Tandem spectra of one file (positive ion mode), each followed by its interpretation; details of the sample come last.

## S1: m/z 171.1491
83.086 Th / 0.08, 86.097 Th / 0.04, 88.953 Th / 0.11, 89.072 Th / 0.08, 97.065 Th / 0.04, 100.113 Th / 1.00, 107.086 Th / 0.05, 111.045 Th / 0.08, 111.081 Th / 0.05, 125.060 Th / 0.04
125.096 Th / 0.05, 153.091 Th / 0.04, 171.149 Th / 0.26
Ion C9H19N2O+, likely [M+H]+ of C9H18N2O; structure open. Eluted at 29 s.
Annotated peaks: 83.086 C6H11+ (loss of C3H8N2O); 86.097 C5H12N+ (loss of C4H7NO); 89.072 C3H9N2O+ (loss of C6H10); 97.065 C6H9O+ (loss of C3H10N2); 100.113 C6H14N+ (loss of C3H5NO); 107.086 C8H11+ (loss of CH8N2O); 111.081 C7H11O+ (loss of C2H8N2); 125.096 C8H13O+ (loss of CH6N2); 171.149 C9H19N2O+ (precursor)

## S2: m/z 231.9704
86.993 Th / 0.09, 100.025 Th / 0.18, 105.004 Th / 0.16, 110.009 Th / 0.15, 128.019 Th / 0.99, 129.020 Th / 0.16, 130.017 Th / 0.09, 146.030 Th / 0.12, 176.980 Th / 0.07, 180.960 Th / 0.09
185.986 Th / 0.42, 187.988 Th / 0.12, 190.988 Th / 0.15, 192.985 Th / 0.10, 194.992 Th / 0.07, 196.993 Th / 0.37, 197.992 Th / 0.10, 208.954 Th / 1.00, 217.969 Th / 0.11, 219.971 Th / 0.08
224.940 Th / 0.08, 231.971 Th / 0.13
Not annotated. Eluted at 32 s.

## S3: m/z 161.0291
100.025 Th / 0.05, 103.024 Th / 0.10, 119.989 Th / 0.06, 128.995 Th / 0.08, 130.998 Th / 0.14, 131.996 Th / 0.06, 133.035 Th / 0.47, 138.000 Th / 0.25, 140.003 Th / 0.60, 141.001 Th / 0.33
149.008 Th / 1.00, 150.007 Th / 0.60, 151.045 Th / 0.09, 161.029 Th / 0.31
Not annotated. Eluted at 32 s.

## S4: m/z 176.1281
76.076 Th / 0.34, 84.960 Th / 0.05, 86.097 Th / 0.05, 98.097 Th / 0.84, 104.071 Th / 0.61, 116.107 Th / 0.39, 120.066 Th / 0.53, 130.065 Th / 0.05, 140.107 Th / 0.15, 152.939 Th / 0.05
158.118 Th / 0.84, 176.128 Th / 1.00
Ion C8H18NO3+, likely [M+H]+ of C8H17NO3; structure open. Eluted at 46 s.
Annotated peaks: 76.076 C3H10NO+; 86.097 C5H12N+ (loss of C3H6O3); 98.097 C6H12N+ (loss of C2H6O3); 104.071 C4H10NO2+ (loss of C4H8O); 116.107 C6H14NO+ (loss of C2H4O2); 120.066 C4H10NO3+ (loss of C4H8); 140.107 C8H14NO+ (loss of 2 H2O); 158.118 C8H16NO2+ (loss of H2O); 176.128 C8H18NO3+ (precursor)
Candidates for C8H17NO3 [M+H]+, with the chance of each: 3-[(1-hydroxy-2-methylpropan-2-yl)amino]butanoic acid, CC(CC(=O)O)NC(C)(C)CO 10%; not listed 90%

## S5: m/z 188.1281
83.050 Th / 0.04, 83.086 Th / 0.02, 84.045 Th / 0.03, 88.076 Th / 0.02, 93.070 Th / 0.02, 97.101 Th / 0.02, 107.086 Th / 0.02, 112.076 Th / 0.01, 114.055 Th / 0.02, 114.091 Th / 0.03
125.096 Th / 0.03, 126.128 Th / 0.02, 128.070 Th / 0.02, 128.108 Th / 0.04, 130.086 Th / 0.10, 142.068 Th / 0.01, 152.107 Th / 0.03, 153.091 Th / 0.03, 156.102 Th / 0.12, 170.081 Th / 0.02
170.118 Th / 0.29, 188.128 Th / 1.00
Ion C9H18NO3+, likely [M+H]+ of C9H17NO3; structure open. Eluted at 48 s.
Annotated peaks: 83.050 C5H7O+; 83.086 C6H11+; 84.045 C4H6NO+; 88.076 C4H10NO+; 93.070 C7H9+ (loss of C2H9NO3); 97.101 C7H13+ (loss of C2H5NO3); 107.086 C8H11+ (loss of CH7NO3); 112.076 C6H10NO+ (loss of C3H8O2); 114.055 C5H8NO2+ (loss of C4H10O); 114.091 C6H12NO+ (loss of C3H6O2); 125.096 C8H13O+ (loss of CH5NO2); 126.128 C8H16N+ (loss of CH2O3); 128.070 C6H10NO2+ (loss of C3H8O); 128.108 C7H14NO+ (loss of C2H4O2); 130.086 C6H12NO2+ (loss of C3H6O); 152.107 C9H14NO+ (loss of 2 H2O); 153.091 C9H13O2+ (loss of H2O + NH3); 156.102 C8H14NO2+ (loss of CH4O); 170.118 C9H16NO2+ (loss of H2O); 188.128 C9H18NO3+ (precursor)
Candidates, with the chance of each: 4-hydroxybut-2-enyl 3-methylbut-2-enoate, CC(C)=CC(=O)OCC=CCO as [M+NH4]+ 4%; 4-hydroxybut-2-enyl 2-methylbut-2-enoate, CC=C(C)C(=O)OCC=CCO as [M+NH4]+ 3%; CC(=O)CC(C)NC(C)(C)C(=O)O as [M+H]+ 3%; not listed 90%

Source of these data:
Source given for the study: environmental samples
Acquired on: Q Exactive
Preparation in this study: XAD resin in situ extraction of marine sediment; methanol elution; LC-MS/MS on Q Exactive.
Study design: Marine sediment was sampled with XAD resin used for in situ extraction of metabolites, and analysed by LC-MS/MS. Runs include sediment extracts, blanks, process controls and a QC.
Material: marine sediment
Extract: XAD resin in situ extraction
Title: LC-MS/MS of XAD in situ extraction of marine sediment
